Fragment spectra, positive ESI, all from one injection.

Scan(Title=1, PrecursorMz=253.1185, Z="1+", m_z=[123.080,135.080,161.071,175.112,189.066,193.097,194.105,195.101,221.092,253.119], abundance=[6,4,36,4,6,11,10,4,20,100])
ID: C12H17N2O4+; most likely C12H16N2O4 as [M+H]+. No structure assigned. tR 341 s.
Peak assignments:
  135.080 C9H11O+ loss of C3H6N2O3
  161.071 C9H9N2O+ loss of C3H8O3
  189.066 C10H9N2O2+ loss of C2H8O2
  193.097 C10H13N2O2+ loss of C2H4O2
  194.105 C10H14N2O2+•
  195.101 C11H15O3+ loss of CH2N2O
  221.092 C11H13N2O3+ loss of CH4O
  253.119 C12H17N2O4+ precursor
Structure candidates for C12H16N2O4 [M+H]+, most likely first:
  methyl 3-[5-(3-methoxy-3-oxopropyl)pyrazin-2-yl]propanoate, COC(=O)CCc1cnc(CCC(=O)OC)cn1 (11%)
  not listed (89%)

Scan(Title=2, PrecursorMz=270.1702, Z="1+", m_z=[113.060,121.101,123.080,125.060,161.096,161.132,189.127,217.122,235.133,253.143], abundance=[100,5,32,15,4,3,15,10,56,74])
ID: The ion is C14H24NO4+. tR 369 s.
Peak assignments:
  113.060 C6H9O2+ loss of C8H15NO2
  125.060 C7H9O2+ loss of C7H15NO2
  189.127 C13H17O+ loss of CH7NO3
  217.122 C14H17O2+ loss of 2 H2O + NH3
  235.133 C14H19O3+ loss of H2O + NH3
  253.143 C14H21O4+ loss of NH3

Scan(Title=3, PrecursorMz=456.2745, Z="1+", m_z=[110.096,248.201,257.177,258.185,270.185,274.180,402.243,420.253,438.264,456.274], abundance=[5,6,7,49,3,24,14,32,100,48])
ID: The ion is C27H38NO5+. tR 363 s.
Peak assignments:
  110.096 C7H12N+
  248.201 C16H26NO+
  258.185 C17H24NO+ loss of C10H14O4
  274.180 C17H24NO2+ loss of C10H14O3
  402.243 C27H32NO2+ loss of 3 H2O
  420.253 C27H34NO3+ loss of 2 H2O
  438.264 C27H36NO4+ loss of H2O
  456.274 C27H38NO5+ precursor

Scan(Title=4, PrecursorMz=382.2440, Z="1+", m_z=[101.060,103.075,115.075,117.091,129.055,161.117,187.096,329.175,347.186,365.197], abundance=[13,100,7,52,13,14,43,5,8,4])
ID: C17H36NO8+; most likely C17H32O8 as [M+NH4]+. No structure assigned. tR 451 s.
Peak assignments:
  101.060 C5H9O2+
  103.075 C5H11O2+
  115.075 C6H11O2+
  117.091 C6H13O2+
  129.055 C6H9O3+
  161.117 C8H17O3+
  187.096 C9H15O4+ loss of C8H21NO4

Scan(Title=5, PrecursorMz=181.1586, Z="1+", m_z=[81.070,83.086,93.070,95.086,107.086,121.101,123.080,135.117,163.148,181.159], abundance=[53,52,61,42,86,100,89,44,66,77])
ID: The ion is C12H21O+. tR 444 s.
Peak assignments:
  81.070 C6H9+ loss of C6H12O
  83.086 C6H11+ loss of C6H10O
  93.070 C7H9+ loss of C5H12O
  95.086 C7H11+ loss of C5H10O
  107.086 C8H11+ loss of C4H10O
  135.117 C10H15+ loss of C2H6O
  163.148 C12H19+ loss of H2O
  181.159 C12H21O+ precursor

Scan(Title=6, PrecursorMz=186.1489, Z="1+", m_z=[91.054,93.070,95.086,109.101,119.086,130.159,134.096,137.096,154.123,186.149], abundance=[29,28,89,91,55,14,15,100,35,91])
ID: The ion is C10H20NO2+. tR 350 s.
Peak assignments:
  91.054 C7H7+ loss of C3H13NO2
  93.070 C7H9+ loss of C3H11NO2
  95.086 C7H11+ loss of C3H9NO2
  109.101 C8H13+ loss of C2H7NO2
  119.086 C9H11+ loss of CH9NO2
  130.159 C8H20N+ loss of C2O2
  134.096 C9H12N+ loss of CH8O2
  137.096 C9H13O+ loss of CH7NO
  154.123 C9H16NO+ loss of CH4O
  186.149 C10H20NO2+ precursor

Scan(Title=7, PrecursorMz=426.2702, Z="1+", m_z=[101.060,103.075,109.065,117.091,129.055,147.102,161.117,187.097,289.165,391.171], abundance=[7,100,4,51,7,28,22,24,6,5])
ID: C19H40NO9+; most likely C19H36O9 as [M+NH4]+. No structure assigned. tR 452 s.
Peak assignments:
  101.060 C5H9O2+
  103.075 C5H11O2+
  109.065 C7H9O+
  117.091 C6H13O2+
  129.055 C6H9O3+
  147.102 C7H15O3+
  161.117 C8H17O3+
  187.097 C9H15O4+

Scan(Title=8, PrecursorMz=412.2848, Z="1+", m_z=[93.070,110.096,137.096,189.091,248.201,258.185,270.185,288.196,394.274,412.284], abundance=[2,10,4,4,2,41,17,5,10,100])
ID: The ion is C26H38NO3+. tR 408 s.
Peak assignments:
  93.070 C7H9+
  110.096 C7H12N+
  137.096 C9H13O+
  189.091 C12H13O2+
  258.185 C17H24NO+ loss of C9H14O2
  270.185 C18H24NO+ loss of C8H14O2
  288.196 C18H26NO2+ loss of C8H12O
  394.274 C26H36NO2+ loss of H2O
  412.284 C26H38NO3+ precursor

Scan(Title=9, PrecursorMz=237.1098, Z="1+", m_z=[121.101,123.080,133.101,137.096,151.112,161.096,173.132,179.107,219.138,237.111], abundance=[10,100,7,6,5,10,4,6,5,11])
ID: C11H18NaO4+; most likely C11H18O4 as [M+Na]+. No structure assigned. Another ion of the same compound would help confirm this. tR 399 s.
Peak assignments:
  137.096 C9H13O+ loss of C2H5NaO3
  151.112 C10H15O+ loss of CH3NaO3
  161.096 C11H13O+ loss of H5NaO3
  179.107 C11H15O2+ loss of H3NaO2
  237.111 C11H18NaO4+ precursor

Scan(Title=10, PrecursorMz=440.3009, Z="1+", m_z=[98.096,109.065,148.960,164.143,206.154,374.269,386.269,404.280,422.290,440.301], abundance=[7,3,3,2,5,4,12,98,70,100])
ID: C24H42NO6+; most likely C24H41NO6 as [M+H]+. No structure assigned. tR 396 s.
Peak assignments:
  98.096 C6H12N+
  206.154 C13H20NO+
  374.269 C23H36NO3+ loss of CH6O3
  386.269 C24H36NO3+ loss of 3 H2O
  404.280 C24H38NO4+ loss of 2 H2O
  422.290 C24H40NO5+ loss of H2O
  440.301 C24H42NO6+ precursor

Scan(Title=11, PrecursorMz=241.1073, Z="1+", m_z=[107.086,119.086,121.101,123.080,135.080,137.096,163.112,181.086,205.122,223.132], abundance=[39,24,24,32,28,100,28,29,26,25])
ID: C12H17O5+; most likely C12H16O5 as [M+H]+. No structure assigned. tR 338 s.
Peak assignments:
  107.086 C8H11+ loss of C4H6O5
  119.086 C9H11+ loss of C3H6O5
  135.080 C9H11O+ loss of C3H6O4
  137.096 C9H13O+ loss of C3H4O4
  163.112 C11H15O+ loss of CH2O4
  181.086 C10H13O3+ loss of C2H4O2

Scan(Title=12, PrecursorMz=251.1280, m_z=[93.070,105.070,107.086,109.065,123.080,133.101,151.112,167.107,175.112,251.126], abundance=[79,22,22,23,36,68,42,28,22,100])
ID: No confident match or formula. tR 371 s.

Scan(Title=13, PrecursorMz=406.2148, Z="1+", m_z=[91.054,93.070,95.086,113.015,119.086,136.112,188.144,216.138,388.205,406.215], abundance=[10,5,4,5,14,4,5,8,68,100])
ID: C23H33ClNO3+; most likely C23H32ClNO3 as [M+H]+. No structure assigned. tR 338 s.
Peak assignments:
  91.054 C7H7+
  93.070 C7H9+
  95.086 C7H11+
  113.015 C6H6Cl+
  119.086 C9H11+
  136.112 C9H14N+
  188.144 C13H18N+
  216.138 C14H18NO+ loss of C9H15ClO2
  388.205 C23H31ClNO2+ loss of H2O
  406.215 C23H33ClNO3+ precursor
Structure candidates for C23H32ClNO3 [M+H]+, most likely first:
  halichlorine, CC1C=CC(O)C=C(Cl)CCOC(=O)C2=CCC3CCCC4(CCCC14)N3C2 (19%)
  not listed (81%)

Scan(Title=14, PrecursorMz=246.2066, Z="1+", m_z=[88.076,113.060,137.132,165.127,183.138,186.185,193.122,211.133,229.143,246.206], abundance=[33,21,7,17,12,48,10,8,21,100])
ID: C13H28NO3+; most likely C13H27NO3 as [M+H]+. No structure assigned. tR 382 s.
Peak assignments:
  88.076 C4H10NO+ loss of C9H18O2
  113.060 C6H9O2+ loss of C7H19NO
  137.132 C10H17+ loss of C3H11NO3
  165.127 C11H17O+ loss of C2H11NO2
  183.138 C11H19O2+ loss of C2H9NO
  186.185 C11H24NO+ loss of C2H4O2
  246.206 C13H28NO3+ precursor

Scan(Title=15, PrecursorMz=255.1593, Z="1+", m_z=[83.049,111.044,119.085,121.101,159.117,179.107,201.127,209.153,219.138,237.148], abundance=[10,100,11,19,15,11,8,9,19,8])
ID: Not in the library, but it fragments like 7-methylidene-10-oxo-4-propan-2-ylundec-5-enoic acid (C=C(C=CC(CCC(=O)O)C(C)C)CCC(C)=O) offset by +1.9793 = +O -CH2. So [M+H]+ of C14H22O4. The scaffold is a hypothesis. tR 421 s.
Peak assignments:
  83.049 C5H7O+ loss of C9H16O3
  111.044 C6H7O2+ loss of C8H16O2
  119.085 C9H11+ loss of C5H12O4
  159.117 C12H15+ loss of C2H8O4
  179.107 C11H15O2+ loss of C3H8O2
  201.127 C14H17O+ loss of 3 H2O
  219.138 C14H19O2+ loss of 2 H2O
  237.148 C14H21O3+ loss of H2O

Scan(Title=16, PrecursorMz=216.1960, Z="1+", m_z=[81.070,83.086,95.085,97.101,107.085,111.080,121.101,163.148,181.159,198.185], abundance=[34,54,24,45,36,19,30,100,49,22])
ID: The ion is C12H26NO2+. tR 407 s.
Peak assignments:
  81.070 C6H9+ loss of C6H17NO2
  83.086 C6H11+ loss of C6H15NO2
  95.085 C7H11+ loss of C5H15NO2
  97.101 C7H13+ loss of C5H13NO2
  107.085 C8H11+ loss of C4H15NO2
  111.080 C7H11O+ loss of C5H15NO
  163.148 C12H19+ loss of 2 H2O + NH3
  181.159 C12H21O+ loss of H2O + NH3
  198.185 C12H24NO+ loss of H2O

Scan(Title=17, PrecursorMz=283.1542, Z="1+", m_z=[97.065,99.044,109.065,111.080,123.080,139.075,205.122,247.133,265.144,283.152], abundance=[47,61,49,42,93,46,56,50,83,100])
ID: No confident match or formula. tR 351 s.

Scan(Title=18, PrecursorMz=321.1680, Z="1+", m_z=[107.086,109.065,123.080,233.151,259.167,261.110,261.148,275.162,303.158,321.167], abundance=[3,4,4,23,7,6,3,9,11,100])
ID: C16H26NaO5+; most likely C16H26O5 as [M+Na]+. No structure assigned. tR 438 s.
Peak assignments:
  107.086 C8H11+
  109.065 C7H9O+
  233.151 C13H22NaO2+ loss of C3H4O3
  259.167 C15H24NaO2+ loss of CH2O3
  261.110 C13H18NaO4+ loss of C3H8O
  261.148 C16H21O3+ loss of H5NaO2
  275.162 C15H24NaO3+ loss of CH2O2
  321.167 C16H26NaO5+ precursor
Structure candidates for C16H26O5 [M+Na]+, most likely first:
  CC1CCC2(C)C(C)C(O)OC3OC4(C)CCC1C32OO4 (13%)
  CC1CCC2C(C)C(O)OC3OC4(C)CCC1C32COO4 (7%)
  CC1CCC2C(C)C(O)OC3OC4(C)CCCC1C32OO4 (3%)
  not listed (77%)

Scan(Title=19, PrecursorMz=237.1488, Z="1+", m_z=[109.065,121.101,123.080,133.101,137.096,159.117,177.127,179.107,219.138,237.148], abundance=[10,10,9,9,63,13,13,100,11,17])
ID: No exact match. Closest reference: Dihydroartemisinin, CC1CCC2C(C)C(O)OC3OC4(C)CCC1C32OO4 ([M+H-2H2O]+ 249.1485), shifted by -12.0000 (-C). That gives C14H21O3+. The formula is firmer than the structure. tR 436 s.
Peak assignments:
  109.065 C7H9O+ loss of C7H12O2
  137.096 C9H13O+ loss of C5H8O2
  159.117 C12H15+ loss of C2H6O3
  177.127 C12H17O+ loss of C2H4O2
  179.107 C11H15O2+ loss of C3H6O
  219.138 C14H19O2+ loss of H2O
  237.148 C14H21O3+ precursor

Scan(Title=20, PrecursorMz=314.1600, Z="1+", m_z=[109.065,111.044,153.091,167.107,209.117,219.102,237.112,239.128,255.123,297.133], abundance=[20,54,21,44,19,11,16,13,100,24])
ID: C15H24NO6+; most likely C15H20O6 as [M+NH4]+. No structure assigned. tR 402 s.
Peak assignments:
  109.065 C7H9O+
  111.044 C6H7O2+
  153.091 C9H13O2+ loss of C6H11NO4
  167.107 C10H15O2+ loss of C5H9NO4
  209.117 C12H17O3+ loss of C3H7NO3
  219.102 C13H15O3+ loss of C2H9NO3
  237.112 C13H17O4+ loss of C2H7NO2
  239.128 C13H19O4+ loss of C2H5NO2
  255.123 C13H19O5+ loss of C2H5NO
  297.133 C15H21O6+ loss of NH3

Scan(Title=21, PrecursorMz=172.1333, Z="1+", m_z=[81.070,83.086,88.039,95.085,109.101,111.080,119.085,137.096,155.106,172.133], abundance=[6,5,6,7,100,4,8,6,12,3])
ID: C9H18NO2+; most likely C9H14O2 as [M+NH4]+. No structure assigned. tR 349 s.
Peak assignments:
  81.070 C6H9+ loss of C3H9NO2
  83.086 C6H11+ loss of C3H7NO2
  95.085 C7H11+ loss of C2H7NO2
  109.101 C8H13+ loss of CH5NO2
  111.080 C7H11O+ loss of C2H7NO
  119.085 C9H11+ loss of 2 H2O + NH3
  137.096 C9H13O+ loss of H2O + NH3
  155.106 C9H15O2+ loss of NH3
  172.133 C9H18NO2+ precursor

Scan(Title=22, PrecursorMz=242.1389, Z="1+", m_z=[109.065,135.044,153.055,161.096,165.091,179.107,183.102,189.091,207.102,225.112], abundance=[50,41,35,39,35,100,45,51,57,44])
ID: The ion is C12H20NO4+. tR 335 s.
Peak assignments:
  109.065 C7H9O+ loss of C5H11NO3
  153.055 C8H9O3+ loss of C4H11NO
  161.096 C11H13O+ loss of CH7NO3
  165.091 C10H13O2+ loss of C2H7NO2
  179.107 C11H15O2+ loss of CH5NO2
  183.102 C10H15O3+ loss of C2H5NO
  189.091 C12H13O2+ loss of 2 H2O + NH3
  207.102 C12H15O3+ loss of H2O + NH3
  225.112 C12H17O4+ loss of NH3

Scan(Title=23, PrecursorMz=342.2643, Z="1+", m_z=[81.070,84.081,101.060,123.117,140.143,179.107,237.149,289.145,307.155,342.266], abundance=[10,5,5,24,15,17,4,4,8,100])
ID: The ion is C19H36NO4+. tR 384 s.
Peak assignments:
  81.070 C6H9+
  84.081 C5H10N+
  101.060 C5H9O2+
  123.117 C9H15+
  140.143 C9H18N+
  179.107 C11H15O2+ loss of C8H21NO2
  342.266 C19H36NO4+ precursor

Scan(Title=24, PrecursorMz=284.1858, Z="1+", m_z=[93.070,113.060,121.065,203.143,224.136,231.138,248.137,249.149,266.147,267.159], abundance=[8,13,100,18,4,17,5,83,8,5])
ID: C15H26NO4+; most likely C15H22O4 as [M+NH4]+. No structure assigned. tR 355 s.
Peak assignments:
  93.070 C7H9+ loss of C8H17NO4
  113.060 C6H9O2+ loss of C9H17NO2
  121.065 C8H9O+ loss of C7H17NO3
  203.143 C14H19O+ loss of CH7NO3
  231.138 C15H19O2+ loss of 2 H2O + NH3
  249.149 C15H21O3+ loss of H2O + NH3
  267.159 C15H23O4+ loss of NH3

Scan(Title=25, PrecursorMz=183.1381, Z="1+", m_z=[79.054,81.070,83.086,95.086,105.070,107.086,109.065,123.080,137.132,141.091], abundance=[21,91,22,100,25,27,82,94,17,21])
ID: The ion is C11H19O2+. tR 440 s.
Peak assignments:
  79.054 C6H7+ loss of C5H12O2
  81.070 C6H9+ loss of C5H10O2
  83.086 C6H11+ loss of C5H8O2
  95.086 C7H11+ loss of C4H8O2
  105.070 C8H9+ loss of C3H10O2
  107.086 C8H11+ loss of C3H8O2
  109.065 C7H9O+ loss of C4H10O
  137.132 C10H17+ loss of CH2O2
  141.091 C8H13O2+ loss of C3H6

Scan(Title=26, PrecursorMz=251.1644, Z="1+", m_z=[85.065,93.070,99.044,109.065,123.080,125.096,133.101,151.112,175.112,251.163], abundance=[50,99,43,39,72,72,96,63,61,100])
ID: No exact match. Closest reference: Dihydroartemisinin, CC1CCC2C(C)C(O)OC3OC4(C)CCC1C32OO4 ([M+H-2H2O]+ 249.1485), shifted by +2.0157 (+H2). That gives C15H23O3+. The link is tentative. tR 378 s.
Peak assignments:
  85.065 C5H9O+ loss of C10H14O2
  93.070 C7H9+ loss of C8H14O3
  109.065 C7H9O+ loss of C8H14O2
  125.096 C8H13O+ loss of C7H10O2
  151.112 C10H15O+ loss of C5H8O2
  175.112 C12H15O+ loss of C3H8O2
  251.163 C15H23O3+ precursor

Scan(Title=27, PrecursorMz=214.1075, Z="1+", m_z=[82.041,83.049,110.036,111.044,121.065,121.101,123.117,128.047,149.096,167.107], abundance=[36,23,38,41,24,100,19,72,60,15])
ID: The ion is C10H16NO4+. tR 383 s.
Peak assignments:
  83.049 C5H7O+ loss of C5H9NO3
  110.036 C6H6O2+•
  111.044 C6H7O2+ loss of C4H9NO2
  121.065 C8H9O+ loss of C2H7NO3
  123.117 C9H15+ loss of CHNO4

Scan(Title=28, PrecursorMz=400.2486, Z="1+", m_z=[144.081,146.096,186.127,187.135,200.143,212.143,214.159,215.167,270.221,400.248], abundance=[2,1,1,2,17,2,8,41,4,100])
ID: Tentative composition C24H34NO4+. tR 347 s.
Peak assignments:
  144.081 C10H10N+
  200.143 C14H18N+
  212.143 C15H18N+ loss of C9H16O4
  214.159 C15H20N+ loss of C9H14O4
  215.167 C15H21N+•
  270.221 C19H28N+ loss of C5H6O4
  400.248 C24H34NO4+ precursor

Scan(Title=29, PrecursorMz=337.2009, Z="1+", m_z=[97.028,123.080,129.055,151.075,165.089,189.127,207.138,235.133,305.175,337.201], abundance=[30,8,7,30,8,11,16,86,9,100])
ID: The ion is C19H29O5+. tR 450 s.
Peak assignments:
  97.028 C5H5O2+
  129.055 C6H9O3+
  151.075 C9H11O2+ loss of C10H18O3
  189.127 C13H17O+ loss of C6H12O4
  207.138 C13H19O2+ loss of C6H10O3
  235.133 C14H19O3+ loss of C5H10O2
  305.175 C18H25O4+ loss of CH4O
  337.201 C19H29O5+ precursor

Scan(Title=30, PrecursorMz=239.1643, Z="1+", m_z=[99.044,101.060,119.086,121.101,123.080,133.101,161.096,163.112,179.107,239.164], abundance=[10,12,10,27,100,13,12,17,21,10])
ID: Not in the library, but it fragments like 7-methylidene-10-oxo-4-propan-2-ylundec-5-enoic acid (C=C(C=CC(CCC(=O)O)C(C)C)CCC(C)=O) offset by -14.0157 = -CH2. Ion C14H23O3+, neutral C14H22O3. The formula is firmer than the structure. tR 435 s.
Peak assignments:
  99.044 C5H7O2+ loss of C9H16O
  101.060 C5H9O2+ loss of C9H14O
  119.086 C9H11+ loss of C5H12O3
  161.096 C11H13O+ loss of C3H10O2
  163.112 C11H15O+ loss of C3H8O2
  179.107 C11H15O2+ loss of C3H8O
  239.164 C14H23O3+ precursor

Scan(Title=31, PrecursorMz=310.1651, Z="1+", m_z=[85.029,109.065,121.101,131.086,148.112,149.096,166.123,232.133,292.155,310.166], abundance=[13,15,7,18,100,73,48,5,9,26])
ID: The ion is C16H24NO5+. tR 392 s.
Peak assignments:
  85.029 C4H5O2+
  109.065 C7H9O+
  131.086 C10H11+ loss of C6H13NO5
  148.112 C10H14N+ loss of C6H10O5
  149.096 C10H13O+ loss of C6H11NO4
  166.123 C10H16NO+ loss of C6H8O4
  232.133 C14H18NO2+ loss of C2H6O3
  292.155 C16H22NO4+ loss of H2O
  310.166 C16H24NO5+ precursor

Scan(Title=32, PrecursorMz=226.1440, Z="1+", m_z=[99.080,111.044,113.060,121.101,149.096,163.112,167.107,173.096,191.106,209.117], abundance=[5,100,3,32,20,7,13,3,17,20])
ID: The ion is C12H20NO3+. tR 360 s.
Peak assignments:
  99.080 C6H11O+ loss of C6H9NO2
  111.044 C6H7O2+ loss of C6H13NO
  149.096 C10H13O+ loss of C2H7NO2
  163.112 C11H15O+ loss of CH5NO2
  167.107 C10H15O2+ loss of C2H5NO
  191.106 C12H15O2+ loss of H2O + NH3
  209.117 C12H17O3+ loss of NH3

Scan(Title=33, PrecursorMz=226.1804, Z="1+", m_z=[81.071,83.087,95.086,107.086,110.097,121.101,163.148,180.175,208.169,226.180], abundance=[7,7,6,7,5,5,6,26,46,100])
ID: The ion is C13H24NO2+. tR 449 s.
Peak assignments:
  95.086 C7H11+ loss of C6H13NO2
  107.086 C8H11+ loss of C5H13NO2
  110.097 C7H12N+ loss of C6H12O2
  163.148 C12H19+ loss of CH5NO2
  180.175 C12H22N+ loss of CH2O2
  208.169 C13H22NO+ loss of H2O
  226.180 C13H24NO2+ precursor

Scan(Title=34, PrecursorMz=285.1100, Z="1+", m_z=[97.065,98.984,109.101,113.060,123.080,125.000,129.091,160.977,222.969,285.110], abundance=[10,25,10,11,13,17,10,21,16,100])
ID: The ion is C15H18NaO4+. Another ion of the same compound would help confirm this. tR 448 s.
Peak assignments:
  97.065 C6H9O+ loss of C9H9NaO3
  109.101 C8H13+ loss of C7H5NaO4
  113.060 C6H9O2+ loss of C9H9NaO2
  129.091 C7H13O2+ loss of C8H5NaO2
  285.110 C15H18NaO4+ precursor

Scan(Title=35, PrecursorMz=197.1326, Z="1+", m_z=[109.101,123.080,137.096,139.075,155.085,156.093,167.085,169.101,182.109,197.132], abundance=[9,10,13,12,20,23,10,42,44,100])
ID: The ion is C15H17+. tR 456 s.
Peak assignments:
  109.101 C8H13+ loss of C7H4
  155.085 C12H11+ loss of C3H6
  156.093 C12H12+•
  167.085 C13H11+ loss of C2H6
  169.101 C13H13+ loss of C2H4
  182.109 C14H14+•
  197.132 C15H17+ precursor

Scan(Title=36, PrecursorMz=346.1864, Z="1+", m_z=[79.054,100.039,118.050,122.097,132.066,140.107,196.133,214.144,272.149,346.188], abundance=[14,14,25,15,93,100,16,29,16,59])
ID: Not annotated. tR 348 s.

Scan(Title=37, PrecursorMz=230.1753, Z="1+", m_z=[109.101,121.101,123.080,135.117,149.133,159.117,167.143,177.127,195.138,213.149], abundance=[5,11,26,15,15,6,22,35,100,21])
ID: Level 3: related to the [M+NH4]+ ion of 2-((1S)-1-Hydroxypentyl)-4-methoxy-2,3-dihydropyran-6-one, CCCCC(O)C1CC(OC)=CC(=O)O1, with +CH2 -O (-1.9793 Da). Formula C12H20O3, [M+NH4]+. Treat the relationship as a lead only. tR 422 s.
Peak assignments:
  109.101 C8H13+ loss of C4H11NO3
  135.117 C10H15+ loss of C2H9NO3
  149.133 C11H17+ loss of CH7NO3
  167.143 C11H19O+ loss of CH5NO2
  177.127 C12H17O+ loss of 2 H2O + NH3
  195.138 C12H19O2+ loss of H2O + NH3
  213.149 C12H21O3+ loss of NH3

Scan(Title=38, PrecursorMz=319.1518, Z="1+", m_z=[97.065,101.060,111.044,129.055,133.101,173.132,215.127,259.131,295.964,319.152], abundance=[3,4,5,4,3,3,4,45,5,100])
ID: C16H24NaO5+; most likely C16H24O5 as [M+Na]+. No structure assigned. tR 446 s.
Peak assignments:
  97.065 C6H9O+
  101.060 C5H9O2+
  111.044 C6H7O2+
  129.055 C6H9O3+ loss of C10H15NaO2
  173.132 C13H17+ loss of C3H7NaO5
  215.127 C11H19O4+ loss of C5H5NaO
  259.131 C14H20NaO3+ loss of C2H4O2
  319.152 C16H24NaO5+ precursor

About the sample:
Source given for the study: environmental samples
Mass spectrometer: Q Exactive
Preparation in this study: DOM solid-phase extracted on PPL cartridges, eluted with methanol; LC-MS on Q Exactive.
Study design: Non-targeted metabolomics of dissolved organic matter extracted from seawater of a Patagonian fjord. Samples were taken at several stations and depths.
Material: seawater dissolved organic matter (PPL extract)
Setting: water depth 18 m
Extract: PPL solid-phase extraction, methanol
Data set: DOM - Patagonia Fjord
